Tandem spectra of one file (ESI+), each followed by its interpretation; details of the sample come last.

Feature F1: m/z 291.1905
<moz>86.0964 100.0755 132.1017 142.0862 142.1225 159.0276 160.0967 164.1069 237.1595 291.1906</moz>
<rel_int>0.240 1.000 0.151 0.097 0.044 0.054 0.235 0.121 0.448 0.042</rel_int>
<annotation>"C5H12N+" "C5H10NO+" "C6H14NO2+" "C7H12NO2+" "C8H16NO+" "" "C7H14NO3+" "C10H14NO+" "C13H21N2O2+ loss of 3 H2O" "C13H27N2O5+ (precursor)"</annotation>
Annotation?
Best ion formula, uncertain: C13H27N2O5+. This ion alone may not settle the call. Confidence 0.87. RT 0.4 min.

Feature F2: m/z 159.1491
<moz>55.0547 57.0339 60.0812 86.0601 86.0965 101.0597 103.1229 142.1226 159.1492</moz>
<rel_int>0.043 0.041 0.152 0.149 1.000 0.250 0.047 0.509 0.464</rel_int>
<annotation>"C4H7+" "C3H5O+" "C3H10N+ loss of C5H9NO" "C4H8NO+ from *CNC(=O)CC" "C5H12N+ from *CCCCCN" "" "C5H15N2+ from *NCCCCCN" "C8H16NO+ loss of NH3" "C8H19N2O+ (precursor)"</annotation>
What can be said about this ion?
C3:0 Cadaverine, C8H18N2O, [M+H]+, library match (level 2). SMILES CCC(=O)NCCCCCN. RT 0.3 min.

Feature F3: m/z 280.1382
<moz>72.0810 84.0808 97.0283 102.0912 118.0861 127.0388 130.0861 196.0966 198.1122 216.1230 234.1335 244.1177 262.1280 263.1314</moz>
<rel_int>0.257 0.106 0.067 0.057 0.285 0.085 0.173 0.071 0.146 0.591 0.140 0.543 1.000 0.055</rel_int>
<annotation>"C4H10N+" "C5H10N+" "C5H5O2+" "C5H12NO+" "C5H12NO2+" "" "C6H12NO2+" "C10H14NO3+ loss of CH8O4" "C10H16NO3+ loss of CH6O4" "C10H18NO4+ loss of CH2O2 + H2O" "C10H20NO5+ loss of CH2O2" "C11H18NO5+ loss of 2 H2O" "C11H20NO6+ loss of H2O" ""</annotation>
Best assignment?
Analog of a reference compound (CC(C)(C)C(N)C(=O)OCC(=O)C(O)C(O)C(O)CO); mass difference -14.0157, -CH2. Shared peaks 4, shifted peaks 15. Formula C11H21NO7, [M+H]+. Most simply one CH2 fewer (demethylated form or lower homolog), position undetermined. The formula is firmer than the structure. RT 0.3 min.

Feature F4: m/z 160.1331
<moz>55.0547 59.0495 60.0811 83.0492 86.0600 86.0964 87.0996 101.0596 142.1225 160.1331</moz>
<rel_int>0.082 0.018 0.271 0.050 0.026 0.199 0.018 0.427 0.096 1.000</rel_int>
<annotation>"C4H7+" "C3H7O+" "C3H10N+" "C5H7O+ loss of C3H11NO" "C4H8NO+ loss of C4H10O" "C5H12N+ loss of C3H6O2" "" "C5H9O2+ loss of C3H9N" "C8H16NO+ loss of H2O" "C8H18NO2+ (precursor)"</annotation>
Identity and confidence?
Composition C8H18NO2+; not identified further. Confidence 1.00. RT 0.3 min.

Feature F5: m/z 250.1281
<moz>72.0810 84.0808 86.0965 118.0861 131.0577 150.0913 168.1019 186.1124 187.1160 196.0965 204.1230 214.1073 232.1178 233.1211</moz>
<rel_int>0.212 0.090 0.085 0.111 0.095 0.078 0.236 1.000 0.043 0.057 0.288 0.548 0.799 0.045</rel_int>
<annotation>"" "C5H10N+" "C5H12N+" "" "" "C9H12NO+" "C9H14NO2+ loss of CH6O4" "C9H16NO3+ loss of CH2O2 + H2O" "" "C10H14NO3+ loss of 3 H2O" "C9H18NO4+ loss of CH2O2" "C10H16NO4+ loss of 2 H2O" "C10H18NO5+ loss of H2O" ""</annotation>
What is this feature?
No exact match. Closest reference: a known compound, CC(C)CC(NC(C=O)C(O)C(O)C(O)CO)C(=O)O ([M+H]+ 294.1547), shifted by -44.0262 (-C2H4O). 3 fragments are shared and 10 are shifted. Ion C10H20NO6+, neutral C10H19NO6. The formula is firmer than the structure. RT 0.4 min.

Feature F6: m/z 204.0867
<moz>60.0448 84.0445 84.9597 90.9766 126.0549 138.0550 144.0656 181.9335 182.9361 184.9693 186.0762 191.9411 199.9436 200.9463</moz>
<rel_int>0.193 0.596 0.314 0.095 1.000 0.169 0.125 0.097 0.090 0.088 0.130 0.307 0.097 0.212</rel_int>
<annotation>"C2H6NO+" "C4H6NO+" "" "" "C6H8NO2+ loss of C2H6O3" "C7H8NO2+ loss of CH6O3" "C6H10NO3+ loss of C2H4O2" "" "" "" "C8H12NO4+ loss of H2O" "" "" ""</annotation>
Annotation?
Composition C8H14NO5+; not identified further. Confidence 1.00. RT 0.1 min.

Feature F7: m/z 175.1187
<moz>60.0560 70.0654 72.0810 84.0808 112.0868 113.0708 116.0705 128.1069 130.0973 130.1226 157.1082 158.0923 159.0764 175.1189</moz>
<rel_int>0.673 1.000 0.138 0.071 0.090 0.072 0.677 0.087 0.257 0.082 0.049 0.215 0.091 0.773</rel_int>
<annotation>"" "C4H8N+" "C4H10N+" "" "C5H10N3+ loss of CH5NO2" "C5H9N2O+ loss of CH6N2O" "C5H10NO2+ from *CCCC(N)C(=O)O" "" "C5H12N3O+ loss of CH3NO" "" "C6H13N4O+ loss of H2O" "C6H12N3O2+ loss of NH3" "" "C6H15N4O2+ (precursor)"</annotation>
What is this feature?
Neutral formula C6H14N4O2 ([M+H]+); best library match Arginine, SMILES N=C(N)NCCCC(N)C(=O)O. Class: Carboxylic acids and derivatives. RT 0.3 min.

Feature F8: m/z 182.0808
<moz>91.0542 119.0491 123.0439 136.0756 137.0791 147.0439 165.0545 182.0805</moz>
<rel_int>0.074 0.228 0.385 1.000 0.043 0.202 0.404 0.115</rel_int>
<annotation>"C7H7+ loss of C2H5NO3" "C8H7O+ loss of CH5NO2" "C7H7O2+ loss of C2H5NO" "C8H10NO+ loss of CH2O2" "" "C9H7O2+ loss of H2O + NH3" "C9H9O3+ loss of NH3" "C9H12NO3+ (precursor)"</annotation>
Annotation?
C9H11NO3, seen as [M+H]+. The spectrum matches Tyrosine, NC(Cc1ccc(O)cc1)C(=O)O (MSI level 2). No standard was run, so an isomer is possible. Compound class: Carboxylic acids and derivatives. RT 0.3 min.

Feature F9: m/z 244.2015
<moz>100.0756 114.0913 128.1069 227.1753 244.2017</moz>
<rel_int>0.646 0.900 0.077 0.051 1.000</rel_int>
<annotation>"C5H10NO+" "C6H12NO+" "C7H14NO+" "C12H23N2O2+ loss of NH3" "C12H26N3O2+ (precursor)"</annotation>
What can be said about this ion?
Composition C12H26N3O2+; not identified further. Likely class: Carboxylic acids and derivatives. Confidence 1.00. RT 0.4 min.

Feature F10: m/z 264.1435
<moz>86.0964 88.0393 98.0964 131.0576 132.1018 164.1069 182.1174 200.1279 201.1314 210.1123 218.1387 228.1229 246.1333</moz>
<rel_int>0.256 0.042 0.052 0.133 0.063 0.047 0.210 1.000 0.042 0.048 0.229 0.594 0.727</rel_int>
<annotation>"C5H12N+" "C3H6NO2+" "C6H12N+" "" "C6H14NO2+" "C10H14NO+" "C10H16NO2+ loss of CH6O4" "C10H18NO3+ loss of CH2O2 + H2O" "" "C11H16NO3+ loss of 3 H2O" "C10H20NO4+ loss of CH2O2" "C11H18NO4+ loss of 2 H2O" "C11H20NO5+ loss of H2O"</annotation>
Which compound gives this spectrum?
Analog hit: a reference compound | CC(C)CC(NC(C=O)C(O)C(O)C(O)CO)C(=O)O | [M+H]+ | delta -30.0106 | -CH2O. 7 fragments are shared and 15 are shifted. Formula C11H21NO6, [M+H]+. The scaffold is a hypothesis. RT 0.4 min.

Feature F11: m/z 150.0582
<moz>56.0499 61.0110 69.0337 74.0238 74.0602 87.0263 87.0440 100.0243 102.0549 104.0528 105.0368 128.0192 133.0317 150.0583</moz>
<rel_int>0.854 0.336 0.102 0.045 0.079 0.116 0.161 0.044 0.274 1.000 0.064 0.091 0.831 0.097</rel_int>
<annotation>"C3H6N+ loss of C2H6O2S" "C2H5S+ loss of C3H7NO2" "" "C2H4NO2+ loss of C3H8S" "C3H8NO+ loss of C2H4OS" "C4H7S+ loss of CH5NO2" "" "" "C4H8NO2+ loss of CH4S" "C4H10NS+ loss of CH2O2" "C4H9OS+ loss of CH3NO" "" "C5H9O2S+ loss of NH3" "C5H12NO2S+ (precursor)"</annotation>
Annotation?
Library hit: Methionine; C5H11NO2S; [M+H]+; CSCCC(N)C(=O)O. RT 0.4 min.

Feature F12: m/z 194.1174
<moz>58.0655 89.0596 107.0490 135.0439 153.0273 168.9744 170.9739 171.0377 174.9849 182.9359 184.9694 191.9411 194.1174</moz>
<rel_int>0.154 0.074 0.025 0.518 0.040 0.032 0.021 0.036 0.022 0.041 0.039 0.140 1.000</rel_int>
<annotation>"C3H8N+" "" "C7H7O+ loss of C4H9NO" "C8H7O2+ loss of C3H9N" "" "" "" "" "" "" "" "" "C11H16NO2+ (precursor)"</annotation>
What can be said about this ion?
Composition C11H16NO2+; not identified further. Confidence 0.99. RT 0.1 min.
Candidates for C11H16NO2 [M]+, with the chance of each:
- 0.28 (4-carboxyphenyl)methyl-trimethylazanium, C[N+](C)(C)Cc1ccc(C(=O)O)cc1
- 0.72 not listed

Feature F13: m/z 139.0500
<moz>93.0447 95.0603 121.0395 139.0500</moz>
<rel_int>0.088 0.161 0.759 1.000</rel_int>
<annotation>"C5H5N2+ loss of CH2O2" "C5H7N2+ loss of CO2" "C6H5N2O+ loss of H2O" "C6H7N2O2+ (precursor)"</annotation>
Annotation?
C6H6N2O2, seen as [M+H]+. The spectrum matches Urocanic acid, [nH]1cnc(C=CC(=O)O)c1 (MSI level 2). Belongs to Azoles. RT 0.3 min.

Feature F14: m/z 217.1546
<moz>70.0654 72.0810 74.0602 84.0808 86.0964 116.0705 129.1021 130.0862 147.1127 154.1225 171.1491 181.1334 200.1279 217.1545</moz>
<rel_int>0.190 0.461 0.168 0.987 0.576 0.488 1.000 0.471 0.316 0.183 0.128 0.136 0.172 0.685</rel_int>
<annotation>"C4H8N+" "C4H10N+" "C3H8NO+" "C5H10N+" "C5H12N+" "C5H10NO2+" "C6H13N2O+ loss of C4H8O2" "C6H12NO2+ loss of C4H9NO" "C6H15N2O2+ loss of C4H6O" "C9H16NO+ loss of CH5NO2" "" "C10H17N2O+ loss of 2 H2O" "C10H18NO3+ loss of NH3" "C10H21N2O3+ (precursor)"</annotation>
Identity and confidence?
Tentative: Lys-C4:0 (C10H20N2O3, [M+H]+), CCCC(=O)NC(CCCCN)C(=O)O, or a close isomer. RT 0.4 min.

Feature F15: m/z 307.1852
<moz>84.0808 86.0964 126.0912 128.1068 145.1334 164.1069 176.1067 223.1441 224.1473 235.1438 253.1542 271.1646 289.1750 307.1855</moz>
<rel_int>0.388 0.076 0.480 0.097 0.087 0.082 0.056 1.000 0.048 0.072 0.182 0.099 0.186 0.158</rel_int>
<annotation>"C5H10N+" "C5H12N+" "C7H12NO+" "C7H14NO+" "C7H17N2O+" "C10H14NO+" "C11H14NO+" "C12H19N2O2+ loss of CH8O4" "" "C13H19N2O2+ loss of H8O4" "C13H21N2O3+ loss of 3 H2O" "C13H23N2O4+ loss of 2 H2O" "C13H25N2O5+ loss of H2O" "C13H27N2O6+ (precursor)"</annotation>
Which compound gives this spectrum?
Likely formula C13H26N2O6 ([M+H]+, ion C13H27N2O6+). Likely class: Organooxygen compounds. Confidence 1.00. RT 0.3 min.
Candidates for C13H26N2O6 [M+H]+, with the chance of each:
- 0.18 CC(=O)NCCCCCNCC(=O)C(O)C(O)C(O)CO (in silico)
- 0.03 CC(=O)NCCCCCNCC1(O)OC(CO)C(O)C1O (in silico)
- 0.79 not listed

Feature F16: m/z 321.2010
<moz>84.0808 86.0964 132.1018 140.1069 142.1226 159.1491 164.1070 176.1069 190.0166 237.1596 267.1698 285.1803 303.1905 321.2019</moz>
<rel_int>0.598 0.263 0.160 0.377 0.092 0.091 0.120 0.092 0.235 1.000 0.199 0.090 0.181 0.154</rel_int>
<annotation>"C5H10N+" "C5H12N+" "C6H14NO2+" "C8H14NO+" "C8H16NO+" "C8H19N2O+" "C10H14NO+" "C11H14NO+" "" "C13H21N2O2+ loss of CH8O4" "C14H23N2O3+ loss of 3 H2O" "C14H25N2O4+ loss of 2 H2O" "C14H27N2O5+ loss of H2O" "C14H29N2O6+ (precursor)"</annotation>
What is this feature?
Likely formula C14H28N2O6 ([M+H]+, ion C14H29N2O6+). Confidence 0.97. RT 0.3 min.
Candidates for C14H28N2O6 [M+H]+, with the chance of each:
- 0.20 CCC(=O)NCCCCCNCC(=O)C(O)C(O)C(O)CO (in silico)
- 0.80 not listed

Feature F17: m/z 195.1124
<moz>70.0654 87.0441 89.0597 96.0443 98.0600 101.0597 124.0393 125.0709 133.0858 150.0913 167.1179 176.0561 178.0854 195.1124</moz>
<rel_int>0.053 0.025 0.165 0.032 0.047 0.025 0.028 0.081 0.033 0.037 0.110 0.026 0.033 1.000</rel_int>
<annotation>"C4H8N+" "C4H7O2+" "" "C5H6NO+ loss of C5H9NO" "C5H8NO+ loss of C5H7NO" "C5H9O2+ loss of C5H6N2" "C6H6NO2+ loss of C4H9N" "C6H9N2O+ loss of C4H6O" "" "C9H12NO+ loss of CH3NO" "C9H15N2O+ loss of CO" "" "C10H12NO2+ loss of NH3" "C10H15N2O2+ (precursor)"</annotation>
Identity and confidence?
Composition C10H15N2O2+; not identified further. Confidence 0.97. RT 0.4 min.

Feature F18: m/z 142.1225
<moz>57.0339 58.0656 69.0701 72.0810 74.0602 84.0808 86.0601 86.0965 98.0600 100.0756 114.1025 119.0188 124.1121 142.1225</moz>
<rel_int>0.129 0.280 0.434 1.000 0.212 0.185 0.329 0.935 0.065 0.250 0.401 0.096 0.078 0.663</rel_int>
<annotation>"C3H5O+ loss of C5H11N" "C3H8N+ loss of C5H8O" "C5H9+ loss of C3H7NO" "C4H10N+ loss of C4H6O" "C3H8NO+ loss of C5H8" "C5H10N+ loss of C3H6O" "C4H8NO+ loss of C4H8" "C5H12N+ loss of C3H4O" "C5H8NO+ loss of C3H8" "C5H10NO+ loss of C3H6" "" "" "C8H14N+ loss of H2O" "C8H16NO+ (precursor)"</annotation>
Best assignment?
Best ion formula, uncertain: C8H16NO+. Confidence 0.86. RT 0.4 min.

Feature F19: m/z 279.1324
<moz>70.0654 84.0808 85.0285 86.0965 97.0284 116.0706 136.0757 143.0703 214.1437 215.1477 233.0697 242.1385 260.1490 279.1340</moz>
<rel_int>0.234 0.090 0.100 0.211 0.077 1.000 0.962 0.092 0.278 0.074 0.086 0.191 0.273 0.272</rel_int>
<annotation>"C4H8N+" "C5H10N+" "C4H5O2+" "C5H12N+" "" "C5H10NO2+" "C8H10NO+" "" "" "" "" "" "" "C14H19N2O4+ (precursor)"</annotation>
What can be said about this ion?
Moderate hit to tyrosyl-proline, NC(Cc1ccc(O)cc1)C(=O)N1CCCC1C(=O)O; C14H18N2O4 as [M+H]+. The formula is firmer than the structure. Class: Carboxylic acids and derivatives. RT 0.4 min.

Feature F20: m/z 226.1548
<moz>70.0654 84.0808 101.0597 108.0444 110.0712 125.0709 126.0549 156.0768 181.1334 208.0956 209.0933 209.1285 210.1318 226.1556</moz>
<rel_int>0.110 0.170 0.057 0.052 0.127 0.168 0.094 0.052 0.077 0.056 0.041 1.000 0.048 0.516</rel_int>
<annotation>"C4H8N+" "C5H10N+" "C5H9O2+" "C6H6NO+" "C5H8N3+" "C6H9N2O+" "C6H8NO2+" "C6H10N3O2+ loss of C5H10" "C10H17N2O+ loss of CH3NO" "" "" "C11H17N2O2+ loss of NH3" "" "C11H20N3O2+ (precursor)"</annotation>
What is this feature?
Likely formula C11H19N3O2 ([M+H]+, ion C11H20N3O2+). Likely class: Carboxylic acids and derivatives. Confidence 0.92. RT 0.4 min.
Candidates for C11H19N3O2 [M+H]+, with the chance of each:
- 0.40 NCCCCC1NC(=O)C2CCCN2C1=O
- 0.60 not listed

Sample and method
Organism or sample type: Homo sapiens
Acquired on: Q Exactive
Study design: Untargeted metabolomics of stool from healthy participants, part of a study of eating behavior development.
Method: C18 RP-UHPLC, Q Exactive, positive mode
Extract: ethanol-water (9:1)
Material: stool
Clinical group: healthy
Project: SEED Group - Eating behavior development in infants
Tags: Metabolomics
MassIVE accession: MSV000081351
